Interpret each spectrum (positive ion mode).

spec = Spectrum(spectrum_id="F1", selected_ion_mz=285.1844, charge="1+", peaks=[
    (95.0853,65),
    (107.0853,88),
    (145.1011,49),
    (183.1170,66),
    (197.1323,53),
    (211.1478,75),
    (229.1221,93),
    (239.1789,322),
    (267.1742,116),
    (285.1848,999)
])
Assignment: Ion formula C19H25O2+; adduct and structure open. (p = 1.00). RT = 680 s.
Assigned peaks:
  285.1848 precursor
  267.1742 C19H23O+ (H2O lost)
  239.1789 C18H23+ (CH2O2 lost)
  229.1221 C15H17O2+ (C4H8 lost)
  211.1478 C16H19+ (C3H6O2 lost)
  197.1323 C15H17+ (C4H8O2 lost)
  183.1170 C14H15+
  145.1011 C11H13+
  107.0853 C8H11+
  95.0853 C7H11+

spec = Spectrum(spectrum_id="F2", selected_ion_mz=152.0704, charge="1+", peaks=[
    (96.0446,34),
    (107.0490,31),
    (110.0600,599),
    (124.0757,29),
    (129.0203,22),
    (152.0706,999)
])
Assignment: C8H10NO2+; most likely C8H9NO2 as [M+H]+. No structure assigned. (p = 0.97). RT = 681 s.
Ranked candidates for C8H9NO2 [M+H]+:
  3-Acetamidophenol, CC(=O)Nc1cccc(O)c1, p=0.30
  Acetaminophen, CC(=O)Nc1ccc(O)cc1, p=0.04
  other, p=0.66
Assigned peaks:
  152.0706 precursor
  124.0757 C7H10NO+ (CO lost)
  110.0600 C6H8NO+ (C2H2O lost)
  107.0490 C7H7O+ (CH3NO lost)
  96.0446 C5H6NO+ (C3H4O lost)

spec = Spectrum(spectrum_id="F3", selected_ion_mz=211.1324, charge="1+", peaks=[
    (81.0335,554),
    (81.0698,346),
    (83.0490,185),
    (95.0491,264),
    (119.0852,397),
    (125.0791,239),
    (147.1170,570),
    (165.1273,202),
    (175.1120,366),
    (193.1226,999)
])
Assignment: C12H19O3+; most likely C12H18O3 as [M+H]+. No structure assigned. (p = 0.70). RT = 682 s.
Ranked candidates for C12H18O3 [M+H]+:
  2-furan-octanoic acid, O=C(O)CCCCCCCc1ccco1, p=0.41
  other, p=0.59
Assigned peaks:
  193.1226 C12H17O2+ (H2O lost)
  175.1120 C12H15O+ (2 H2O lost)
  165.1273 C11H17O+ (CH2O2 lost)
  147.1170 C11H15+ (CH2O2 + H2O lost)
  119.0852 C9H11+ (C3H8O3 lost)
  95.0491 C6H7O+
  83.0490 C5H7O+
  81.0698 C6H9+
  81.0335 C5H5O+

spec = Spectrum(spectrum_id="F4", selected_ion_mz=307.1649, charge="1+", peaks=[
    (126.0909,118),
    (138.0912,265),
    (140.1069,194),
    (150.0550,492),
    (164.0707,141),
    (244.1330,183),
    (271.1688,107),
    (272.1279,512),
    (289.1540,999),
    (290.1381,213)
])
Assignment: Ion formula C16H23N2O4+; adduct and structure open. (p = 0.98). RT = 683 s.
Assigned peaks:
  290.1381 C16H20NO4+ (NH3 lost)
  289.1540 C16H21N2O3+ (H2O lost)
  272.1279 C16H18NO3+ (H2O + NH3 lost)
  244.1330 C15H18NO2+ (CH5NO2 lost)
  164.0707 C9H10NO2+
  150.0550 C8H8NO2+
  140.1069 C8H14NO+
  138.0912 C8H12NO+
  126.0909 C7H12NO+

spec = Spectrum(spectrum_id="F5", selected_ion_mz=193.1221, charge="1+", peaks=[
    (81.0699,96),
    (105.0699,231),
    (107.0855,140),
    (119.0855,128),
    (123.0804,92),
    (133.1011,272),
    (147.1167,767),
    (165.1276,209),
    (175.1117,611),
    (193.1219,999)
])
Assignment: Ion formula C12H17O2+; adduct and structure open. (p = 1.00). RT = 684 s.
Assigned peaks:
  193.1219 precursor
  175.1117 C12H15O+ (H2O lost)
  165.1276 C11H17O+ (CO lost)
  147.1167 C11H15+ (CH2O2 lost)
  133.1011 C10H13+ (C2H4O2 lost)
  123.0804 C8H11O+ (C4H6O lost)
  119.0855 C9H11+ (C3H6O2 lost)
  107.0855 C8H11+ (C4H6O2 lost)
  105.0699 C8H9+ (C4H8O2 lost)
  81.0699 C6H9+

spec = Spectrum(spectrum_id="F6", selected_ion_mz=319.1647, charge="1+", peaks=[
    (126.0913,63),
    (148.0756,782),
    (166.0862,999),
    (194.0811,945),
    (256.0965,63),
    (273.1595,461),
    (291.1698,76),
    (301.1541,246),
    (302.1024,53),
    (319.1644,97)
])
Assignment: C17H23N2O4+; most likely C17H22N2O4 as [M+H]+. No structure assigned. (p = 0.95). RT = 691 s.
Assigned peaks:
  319.1644 precursor
  301.1541 C17H21N2O3+ (H2O lost)
  291.1698 C16H23N2O3+ (CO lost)
  273.1595 C16H21N2O2+ (CH2O2 lost)
  256.0965 C15H14NO3+ (C2H9NO lost)
  194.0811 C10H12NO3+
  166.0862 C9H12NO2+
  148.0756 C9H10NO+
  126.0913 C7H12NO+

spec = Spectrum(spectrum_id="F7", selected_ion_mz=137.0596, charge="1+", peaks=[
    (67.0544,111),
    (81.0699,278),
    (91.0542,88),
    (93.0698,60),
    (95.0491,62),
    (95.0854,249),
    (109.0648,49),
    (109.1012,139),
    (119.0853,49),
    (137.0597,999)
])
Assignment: Ion formula C8H9O2+; adduct and structure open. (p = 1.00). RT = 691 s.
Assigned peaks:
  137.0597 precursor
  109.0648 C7H9O+ (CO lost)
  95.0491 C6H7O+ (C2H2O lost)
  93.0698 C7H9+ (CO2 lost)
  91.0542 C7H7+ (CH2O2 lost)
  81.0699 C6H9+ (C2O2 lost)
  67.0544 C5H7+ (C3H2O2 lost)

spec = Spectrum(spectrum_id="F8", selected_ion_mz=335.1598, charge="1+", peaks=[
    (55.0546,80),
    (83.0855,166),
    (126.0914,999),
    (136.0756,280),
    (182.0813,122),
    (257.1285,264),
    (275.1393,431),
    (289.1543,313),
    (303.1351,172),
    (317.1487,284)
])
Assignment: Ion formula C17H23N2O5+; adduct and structure open. (p = 1.00). RT = 692 s.
Assigned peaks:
  317.1487 C17H21N2O4+ (H2O lost)
  289.1543 C16H21N2O3+ (CH2O2 lost)
  275.1393 C15H19N2O3+ (C2H4O2 lost)
  257.1285 C15H17N2O2+ (C2H6O3 lost)
  182.0813 C9H12NO3+
  136.0756 C8H10NO+
  126.0914 C7H12NO+
  83.0855 C6H11+
  55.0546 C4H7+

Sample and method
Organism: Homo sapiens
Treatment: omnivore diet
Method: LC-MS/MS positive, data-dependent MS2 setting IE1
Extract: lyophilized
Material: stool
Title: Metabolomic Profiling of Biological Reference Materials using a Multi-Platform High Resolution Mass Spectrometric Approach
